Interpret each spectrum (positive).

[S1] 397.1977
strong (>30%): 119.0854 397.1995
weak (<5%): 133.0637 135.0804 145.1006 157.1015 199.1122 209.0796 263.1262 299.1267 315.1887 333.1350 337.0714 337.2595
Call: The ion is C24H29O5+. Observed at 0.5 min.
Peak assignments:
- 397.1995 C24H29O5+ (precursor)
- 157.1015 C12H13+
- 119.0854 C9H11+

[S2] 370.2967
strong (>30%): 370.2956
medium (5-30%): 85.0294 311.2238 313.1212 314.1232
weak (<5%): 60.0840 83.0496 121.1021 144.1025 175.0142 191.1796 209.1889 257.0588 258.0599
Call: Lipid: CAR 14:1 (C21H39NO4, [M+H]+). Double-bond position and branching are not determined. Observed at 0.8 min.
Peak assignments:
- 370.2956 C21H40NO4+ (precursor)
- 311.2238 C18H31O4+
- 209.1889 C14H25O+
- 191.1796 C14H23+
- 144.1025 C7H14NO2+
- 121.1021 C9H13+
- 85.0294 C4H5O2+
- 83.0496 C5H7O+

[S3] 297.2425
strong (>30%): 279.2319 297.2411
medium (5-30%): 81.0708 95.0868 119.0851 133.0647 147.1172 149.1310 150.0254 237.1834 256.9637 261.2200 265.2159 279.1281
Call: The ion is C18H33O3+. Observed at 0.9 min.
Peak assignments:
- 297.2411 C18H33O3+ (precursor)
- 279.2319 C18H31O2+
- 265.2159 C17H29O2+
- 261.2200 C18H29O+
- 237.1834 C15H25O2+
- 147.1172 C11H15+
- 133.0647 C9H9O+
- 119.0851 C9H11+
- 81.0708 C6H9+

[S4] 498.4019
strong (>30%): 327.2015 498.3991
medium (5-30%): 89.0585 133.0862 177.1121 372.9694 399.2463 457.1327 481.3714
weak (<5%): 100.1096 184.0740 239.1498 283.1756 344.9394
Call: C25H56NO8+; most likely C25H52O8 as [M+NH4]+. No structure assigned. Likely class: Organooxygen compounds. Observed at 1.3 min.
Ranked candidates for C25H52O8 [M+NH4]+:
- CCCCCCCCCCCOCCOCCOCCOCCOCCOCCOCCO, p=30%
- CCCCCCCCCC(C)OCCOCCOCCOCCOCCOCCOCCO (in silico), p=6%
- something else, p=64%
Peak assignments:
- 498.3991 C25H56NO8+ (precursor)
- 481.3714 C25H53O8+
- 327.2015 C14H31O8+
- 283.1756 C12H27O7+
- 239.1498 C10H23O6+
- 177.1121 C8H17O4+
- 133.0862 C6H13O3+

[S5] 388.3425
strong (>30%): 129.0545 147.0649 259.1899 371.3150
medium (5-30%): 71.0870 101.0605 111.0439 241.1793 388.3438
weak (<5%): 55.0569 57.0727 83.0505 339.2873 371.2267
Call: The ion is C22H46NO4+. Likely class: Fatty Acyls. Observed at 4.2 min.
Peak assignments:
- 388.3438 C22H46NO4+ (precursor)
- 371.3150 C22H43O4+
- 339.2873 C21H39O3+
- 259.1899 C14H27O4+
- 147.0649 C6H11O4+
- 129.0545 C6H9O3+
- 111.0439 C6H7O2+
- 101.0605 C5H9O2+

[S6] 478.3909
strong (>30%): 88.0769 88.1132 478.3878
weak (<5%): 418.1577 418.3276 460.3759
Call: The ion is C29H52NO4+. Likely class: Steroids and steroid derivatives. Observed at 5.1 min.
Peak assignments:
- 478.3878 C29H52NO4+ (precursor)
- 88.1132 C5H14N+

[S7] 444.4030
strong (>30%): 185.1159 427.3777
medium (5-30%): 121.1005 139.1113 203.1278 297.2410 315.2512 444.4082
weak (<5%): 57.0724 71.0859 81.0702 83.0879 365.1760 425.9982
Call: C26H54NO4+; most likely C26H50O4 as [M+NH4]+. No structure assigned. Likely class: Fatty Acyls. Observed at 5.7 min.
Ranked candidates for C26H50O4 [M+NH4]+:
- Dioctyl sebacate, CCCCCCCCOC(=O)CCCCCCCCC(=O)OCCCCCCCC, p=30%
- bis (2ethylhexyl) sebacate, CCCCC(CC)COC(=O)CCCCCCCCC(=O)OCC(CC)CCCC, p=9%
- bis(6-methylheptyl) decanedioate, CC(C)CCCCCOC(=O)CCCCCCCCC(=O)OCCCCCC(C)C, p=7%
- something else, p=54%
Peak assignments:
- 444.4082 C26H54NO4+ (precursor)
- 427.3777 C26H51O4+
- 315.2512 C18H35O4+
- 203.1278 C10H19O4+
- 139.1113 C9H15O+
- 121.1005 C9H13+
- 71.0859 C5H11+

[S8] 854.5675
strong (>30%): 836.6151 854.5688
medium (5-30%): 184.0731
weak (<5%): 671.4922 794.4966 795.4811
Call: phosphatidylcholine; PC 42:10; C50H80NO8P; [M+H]+. Observed at 5.9 min.
Peak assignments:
- 854.5688 C50H81NO8P+ (precursor)
- 184.0731 C5H15NO4P+

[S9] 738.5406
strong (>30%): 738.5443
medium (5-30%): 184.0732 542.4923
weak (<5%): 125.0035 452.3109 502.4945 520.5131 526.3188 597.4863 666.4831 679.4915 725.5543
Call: ether phosphatidylcholine; PC O-34:5; C42H76NO7P; [M+H]+. Sum composition; the individual chains are not resolved. Observed at 5.9 min.
Peak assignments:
- 738.5443 C42H77NO7P+ (precursor)
- 666.4831 C38H69NO6P+
- 542.4923 C36H64NO2+
- 184.0732 C5H15NO4P+

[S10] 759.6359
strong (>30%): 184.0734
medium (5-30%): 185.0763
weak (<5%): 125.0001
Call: C43H88N2O6P+; most likely C43H87N2O6P as [M+H]+. No structure assigned. Likely class: Sphingolipids. Observed at 6.9 min.
Peak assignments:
- 184.0734 C5H15NO4P+

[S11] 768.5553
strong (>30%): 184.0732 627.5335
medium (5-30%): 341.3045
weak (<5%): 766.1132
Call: The ion is C43H79NO8P+. Likely class: Glycerophospholipids. Observed at 7.0 min.
Peak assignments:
- 627.5335 C41H71O4+
- 341.3045 C21H41O3+
- 184.0732 C5H15NO4P+

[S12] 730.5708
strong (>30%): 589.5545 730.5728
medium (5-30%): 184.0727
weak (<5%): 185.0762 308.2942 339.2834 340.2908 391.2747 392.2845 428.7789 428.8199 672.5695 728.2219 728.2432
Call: The ion is C41H81NO7P+. Likely class: Glycerophospholipids. Observed at 7.3 min.
Peak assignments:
- 730.5728 C41H81NO7P+ (precursor)
- 589.5545 C39H73O3+
- 184.0727 C5H15NO4P+

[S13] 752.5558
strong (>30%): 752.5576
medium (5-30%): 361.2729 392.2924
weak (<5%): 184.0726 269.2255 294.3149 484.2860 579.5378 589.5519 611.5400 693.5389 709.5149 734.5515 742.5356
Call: The ion is C43H79NO7P+. Likely class: Glycerophospholipids. Observed at 7.4 min.
Peak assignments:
- 752.5576 C43H79NO7P+ (precursor)
- 734.5515 C43H77NO6P+
- 709.5149 C41H74O7P+
- 611.5400 C41H71O3+
- 589.5519 C39H73O3+
- 361.2729 C23H37O3+
- 294.3149 C20H40N+
- 269.2255 C20H29+
- 184.0726 C5H15NO4P+

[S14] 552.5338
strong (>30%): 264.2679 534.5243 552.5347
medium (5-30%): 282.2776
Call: C35H70NO3+; most likely C35H69NO3 as [M+H]+. No structure assigned. Likely class: Sphingolipids. Observed at 7.8 min.
Peak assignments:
- 552.5347 C35H70NO3+ (precursor)
- 534.5243 C35H68NO2+
- 282.2776 C18H36NO+
- 264.2679 C18H34N+

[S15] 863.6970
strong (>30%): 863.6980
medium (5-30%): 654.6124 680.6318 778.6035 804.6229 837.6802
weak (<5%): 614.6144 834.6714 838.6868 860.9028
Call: Lipid SM 44:2;O2 (C49H97N2O6P, [M+Na]+); chains and positions are not fixed. Observed at 8.5 min.
Peak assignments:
- 863.6980 C49H97N2NaO6P+ (precursor)
- 834.6714 C48H94NNaO6P+
- 804.6229 C46H88NNaO6P+
- 778.6035 C44H86NNaO6P+

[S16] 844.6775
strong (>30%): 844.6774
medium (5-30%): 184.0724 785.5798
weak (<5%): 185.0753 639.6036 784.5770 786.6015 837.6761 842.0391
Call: phosphatidylcholine; PC 40:1; C48H94NO8P; [M+H]+. Observed at 8.8 min.
Peak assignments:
- 844.6774 C48H95NO8P+ (precursor)
- 786.6015 C44H85NO8P+
- 184.0724 C5H15NO4P+

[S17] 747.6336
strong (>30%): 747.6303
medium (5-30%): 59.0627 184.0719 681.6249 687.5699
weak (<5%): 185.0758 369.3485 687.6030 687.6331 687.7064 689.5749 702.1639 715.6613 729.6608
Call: Lipid: SM 37:0;O2 (C42H87N2O6P, [M+H]+). Sum composition; the individual chains are not resolved. Observed at 9.2 min.
Peak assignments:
- 747.6303 C42H88N2O6P+ (precursor)
- 687.6030 C41H84O5P+
- 687.5699 C40H80O6P+
- 369.3485 C22H45N2O2+

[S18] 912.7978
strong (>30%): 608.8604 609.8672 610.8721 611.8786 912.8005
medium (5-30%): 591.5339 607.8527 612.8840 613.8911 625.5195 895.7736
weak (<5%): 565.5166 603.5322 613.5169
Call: Lipid: TG 55:5 (C58H102O6, [M+NH4]+). Only the total of carbons and double bonds is known. Observed at 10.5 min.
Peak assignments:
- 912.8005 C58H106NO6+ (precursor)
- 895.7736 C58H103O6+
- 625.5195 C41H69O4+
- 613.5169 C40H69O4+
- 603.5322 C39H71O4+
- 591.5339 C38H71O4+
- 565.5166 C36H69O4+

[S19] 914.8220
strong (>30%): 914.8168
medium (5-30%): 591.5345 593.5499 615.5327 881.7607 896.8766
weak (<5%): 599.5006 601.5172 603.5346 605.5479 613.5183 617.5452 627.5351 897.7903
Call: triacylglycerol; TG 55:4; C58H104O6; [M+NH4]+. Observed at 10.6 min.
Peak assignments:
- 914.8168 C58H108NO6+ (precursor)
- 897.7903 C58H105O6+
- 627.5351 C41H71O4+
- 615.5327 C40H71O4+
- 613.5183 C40H69O4+
- 605.5479 C39H73O4+
- 603.5346 C39H71O4+
- 601.5172 C39H69O4+
- 599.5006 C39H67O4+
- 593.5499 C38H73O4+
- 591.5345 C38H71O4+

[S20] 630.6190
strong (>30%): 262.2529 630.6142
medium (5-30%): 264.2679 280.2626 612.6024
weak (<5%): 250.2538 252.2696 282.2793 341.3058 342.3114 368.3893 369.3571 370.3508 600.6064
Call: C42H80NO2+; most likely C42H81NO3 as [M+H-H2O]+. No structure assigned. Likely class: Fatty Acyls. Observed at 10.7 min.
Peak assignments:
- 630.6142 C42H80NO2+ (precursor)
- 600.6064 C41H78NO+
- 280.2626 C18H34NO+
- 264.2679 C18H34N+
- 262.2529 C18H32N+
- 250.2538 C17H32N+

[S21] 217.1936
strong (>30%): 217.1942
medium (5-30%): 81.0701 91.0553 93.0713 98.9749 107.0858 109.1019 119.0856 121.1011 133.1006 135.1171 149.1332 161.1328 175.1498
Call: The ion is C16H25+. Observed at 10.9 min.
Peak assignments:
- 217.1942 C16H25+ (precursor)
- 161.1328 C12H17+
- 149.1332 C11H17+
- 135.1171 C10H15+
- 133.1006 C10H13+
- 121.1011 C9H13+
- 119.0856 C9H11+
- 109.1019 C8H13+
- 107.0858 C8H11+
- 91.0553 C7H7+
- 81.0701 C6H9+

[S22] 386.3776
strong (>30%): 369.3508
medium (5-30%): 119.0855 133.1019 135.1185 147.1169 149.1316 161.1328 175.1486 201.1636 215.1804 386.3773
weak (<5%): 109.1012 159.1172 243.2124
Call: The ion is C27H48N+. Likely class: Steroids and steroid derivatives. Observed at 11.0 min.
Peak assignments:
- 386.3773 C27H48N+ (precursor)
- 369.3508 C27H45+
- 243.2124 C18H27+
- 215.1804 C16H23+
- 201.1636 C15H21+
- 175.1486 C13H19+
- 161.1328 C12H17+
- 159.1172 C12H15+
- 149.1316 C11H17+
- 147.1169 C11H15+
- 133.1019 C10H13+
- 119.0855 C9H11+
- 109.1012 C8H13+

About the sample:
Organism or sample type: Ovis aries
Sample metadata: treatment: gestational BPA; material: plasma; dose: medium
Dataset: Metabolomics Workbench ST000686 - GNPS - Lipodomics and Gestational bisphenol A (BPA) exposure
